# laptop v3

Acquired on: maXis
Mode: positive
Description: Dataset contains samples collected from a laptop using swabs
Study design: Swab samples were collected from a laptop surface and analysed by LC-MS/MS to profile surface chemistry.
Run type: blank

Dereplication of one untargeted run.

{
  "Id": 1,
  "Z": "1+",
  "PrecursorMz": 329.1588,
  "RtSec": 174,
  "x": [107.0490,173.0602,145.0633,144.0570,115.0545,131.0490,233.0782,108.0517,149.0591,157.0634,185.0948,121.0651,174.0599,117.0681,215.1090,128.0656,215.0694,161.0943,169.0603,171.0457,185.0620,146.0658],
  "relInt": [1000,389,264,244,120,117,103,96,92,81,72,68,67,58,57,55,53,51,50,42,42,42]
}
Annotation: Ion C16H25O7+, likely [M+H]+ of C16H24O7; structure open.
Assigned peaks: 215.0694 C13H11O3+; 185.0948 C13H13O+; 173.0602 C11H9O2+; 149.0591 C9H9O2+; 144.0570 C10H8O+•; 131.0490 C9H7O+; 121.0651 C8H9O+; 115.0545 C9H7+; 107.0490 C7H7O+

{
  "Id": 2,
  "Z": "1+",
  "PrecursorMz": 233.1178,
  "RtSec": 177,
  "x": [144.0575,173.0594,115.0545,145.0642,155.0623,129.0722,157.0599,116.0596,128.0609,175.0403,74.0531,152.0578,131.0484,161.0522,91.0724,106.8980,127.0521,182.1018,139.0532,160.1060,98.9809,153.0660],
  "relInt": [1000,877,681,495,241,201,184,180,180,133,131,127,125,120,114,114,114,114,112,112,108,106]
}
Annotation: The ion is C14H17O3+.
Assigned peaks: 173.0594 C11H9O2+ (loss of C3H8O); 145.0642 C10H9O+ (loss of C4H8O2); 144.0575 C10H8O+•; 139.0532 C11H7+ (loss of C3H10O3); 131.0484 C9H7O+; 115.0545 C9H7+

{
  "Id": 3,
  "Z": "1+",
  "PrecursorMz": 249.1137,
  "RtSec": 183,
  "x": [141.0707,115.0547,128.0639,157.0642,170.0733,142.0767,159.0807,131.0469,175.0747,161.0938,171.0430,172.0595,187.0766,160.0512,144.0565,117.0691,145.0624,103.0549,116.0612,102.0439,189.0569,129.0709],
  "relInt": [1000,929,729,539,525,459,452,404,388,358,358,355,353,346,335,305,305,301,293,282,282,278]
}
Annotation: The ion is C14H17O4+.
Assigned peaks: 175.0747 C11H11O2+ (loss of C3H6O2); 171.0430 C11H7O2+ (loss of C3H10O2); 170.0733 C12H10O+•; 160.0512 C10H8O2+•; 159.0807 C11H11O+ (loss of C3H6O3); 157.0642 C11H9O+ (loss of C3H8O3); 144.0565 C10H8O+•; 141.0707 C11H9+; 117.0691 C9H9+; 116.0612 C9H8+•; 115.0547 C9H7+; 103.0549 C8H7+

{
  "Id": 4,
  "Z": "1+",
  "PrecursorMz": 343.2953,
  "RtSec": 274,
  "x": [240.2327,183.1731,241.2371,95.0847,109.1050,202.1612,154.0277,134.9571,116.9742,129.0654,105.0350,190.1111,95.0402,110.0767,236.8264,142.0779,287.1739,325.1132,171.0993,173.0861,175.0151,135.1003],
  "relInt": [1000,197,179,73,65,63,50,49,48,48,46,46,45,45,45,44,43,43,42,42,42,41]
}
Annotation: The ion is C19H39N2O3+. Class: Carboxylic acids and derivatives.
Assigned peaks: 240.2327 C15H30NO+; 183.1731 C12H23O+; 129.0654 C5H9N2O2+; 95.0847 C7H11+

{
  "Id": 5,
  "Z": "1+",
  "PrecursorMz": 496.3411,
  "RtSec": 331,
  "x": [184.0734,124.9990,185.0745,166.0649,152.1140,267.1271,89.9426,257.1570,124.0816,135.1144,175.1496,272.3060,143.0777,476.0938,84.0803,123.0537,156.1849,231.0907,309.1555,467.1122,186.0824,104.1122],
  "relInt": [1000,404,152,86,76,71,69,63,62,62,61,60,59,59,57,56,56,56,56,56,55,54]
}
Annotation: The ion is C24H51NO7P+.
Assigned peaks: 184.0734 C5H15NO4P+; 166.0649 C12H8N+; 124.9990 C2H6O4P+; 84.0803 C5H10N+

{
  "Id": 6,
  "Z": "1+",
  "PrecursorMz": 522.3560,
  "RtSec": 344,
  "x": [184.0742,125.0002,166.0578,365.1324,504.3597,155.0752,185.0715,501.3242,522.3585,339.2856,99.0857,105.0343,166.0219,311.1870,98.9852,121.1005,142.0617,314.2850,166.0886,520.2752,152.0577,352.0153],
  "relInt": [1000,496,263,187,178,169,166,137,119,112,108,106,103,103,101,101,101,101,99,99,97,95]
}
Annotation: The ion is C26H53NO7P+. Class: Glycerophospholipids.
Assigned peaks: 522.3585 precursor; 184.0742 C5H15NO4P+; 142.0617 C3H13NO3P+; 125.0002 C2H6O4P+; 121.1005 C9H13+; 105.0343 C7H5O+; 98.9852 H4O4P+

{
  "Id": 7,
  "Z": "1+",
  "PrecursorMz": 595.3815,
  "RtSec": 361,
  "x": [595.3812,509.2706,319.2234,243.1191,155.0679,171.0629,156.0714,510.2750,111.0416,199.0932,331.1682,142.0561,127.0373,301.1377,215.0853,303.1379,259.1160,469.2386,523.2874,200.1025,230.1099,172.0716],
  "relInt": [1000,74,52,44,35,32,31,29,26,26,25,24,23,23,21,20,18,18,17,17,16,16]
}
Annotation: Ion C31H56NaO9+, likely [M+Na]+ of C31H56O9; structure open.
Assigned peaks: 595.3812 precursor; 523.2874 C26H44NaO9+ (loss of C5H12); 509.2706 C25H42NaO9+ (loss of C6H14); 469.2386 C22H38NaO9+; 319.2234 C18H32NaO3+; 243.1191 C10H20NaO5+; 230.1099 C18H14+•; 215.0853 C17H11+; 199.0932 C8H16NaO4+; 171.0629 C6H12NaO4+; 155.0679 C6H12NaO3+; 127.0373 C4H8NaO3+; 111.0416 C4H8NaO2+
Structure candidates for C31H56O9 [M+Na]+, most likely first: CCCCCCC(C)(C)c1ccc(OCCOCCOCCOCCOCCOCCOCCOCCO)cc1, p=0.11; none of these, p=0.89

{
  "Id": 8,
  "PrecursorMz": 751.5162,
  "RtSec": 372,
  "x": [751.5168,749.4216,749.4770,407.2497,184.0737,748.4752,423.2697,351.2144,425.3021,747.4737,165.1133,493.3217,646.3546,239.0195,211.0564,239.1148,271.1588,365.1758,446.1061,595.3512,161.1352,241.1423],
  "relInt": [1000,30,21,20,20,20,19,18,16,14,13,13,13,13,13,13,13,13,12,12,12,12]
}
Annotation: Unknown.

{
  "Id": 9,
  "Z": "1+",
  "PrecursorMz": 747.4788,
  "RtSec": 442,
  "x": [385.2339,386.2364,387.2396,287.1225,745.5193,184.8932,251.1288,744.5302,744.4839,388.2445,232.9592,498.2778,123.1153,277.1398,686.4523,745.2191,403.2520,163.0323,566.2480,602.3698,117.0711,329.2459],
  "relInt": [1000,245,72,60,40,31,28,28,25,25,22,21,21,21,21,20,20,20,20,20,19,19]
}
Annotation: The ion is C44H68NaO8+. Class: Benzene and substituted derivatives.
Assigned peaks: 385.2339 C22H34NaO4+

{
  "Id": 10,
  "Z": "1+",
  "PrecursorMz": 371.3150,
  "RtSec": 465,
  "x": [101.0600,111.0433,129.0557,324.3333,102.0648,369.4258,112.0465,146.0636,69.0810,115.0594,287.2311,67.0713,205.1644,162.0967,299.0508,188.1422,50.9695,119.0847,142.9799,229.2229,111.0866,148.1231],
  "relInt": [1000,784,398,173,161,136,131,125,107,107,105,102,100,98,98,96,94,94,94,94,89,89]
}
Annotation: The ion is C22H43O4+.
Assigned peaks: 119.0847 C9H11+; 111.0433 C6H7O2+; 101.0600 C5H9O2+
